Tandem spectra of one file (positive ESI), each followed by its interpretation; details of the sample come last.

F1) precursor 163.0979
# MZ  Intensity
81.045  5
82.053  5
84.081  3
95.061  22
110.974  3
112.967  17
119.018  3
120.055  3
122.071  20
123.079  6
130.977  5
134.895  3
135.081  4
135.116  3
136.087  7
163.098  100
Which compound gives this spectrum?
The ion is C8H11N4+. RT 13.1 min.
Annotated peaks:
- 163.098 precursor
- 136.087 C7H10N3+
- 123.079 C6H9N3+•
- 122.071 C6H8N3+
- 120.055 C6H6N3+
- 95.061 C5H7N2+
- 81.045 C4H5N2+

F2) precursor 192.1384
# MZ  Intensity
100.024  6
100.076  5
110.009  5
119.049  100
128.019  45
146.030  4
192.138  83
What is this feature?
The ion is C12H18NO+. Likely class: Benzene and substituted derivatives. RT 13.2 min.
Annotated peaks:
- 192.138 precursor
- 119.049 C8H7O+
- 100.076 C5H10NO+

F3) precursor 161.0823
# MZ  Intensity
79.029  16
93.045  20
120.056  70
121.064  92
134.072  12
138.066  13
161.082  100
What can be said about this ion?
The ion is C8H9N4+. RT 13.1 min.
Annotated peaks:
- 161.082 precursor
- 134.072 C7H8N3+
- 121.064 C6H7N3+•
- 120.056 C6H6N3+
- 93.045 C5H5N2+
- 79.029 C4H3N2+

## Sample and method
Source given for the study: environmental samples
Acquired on: Q Exactive
Study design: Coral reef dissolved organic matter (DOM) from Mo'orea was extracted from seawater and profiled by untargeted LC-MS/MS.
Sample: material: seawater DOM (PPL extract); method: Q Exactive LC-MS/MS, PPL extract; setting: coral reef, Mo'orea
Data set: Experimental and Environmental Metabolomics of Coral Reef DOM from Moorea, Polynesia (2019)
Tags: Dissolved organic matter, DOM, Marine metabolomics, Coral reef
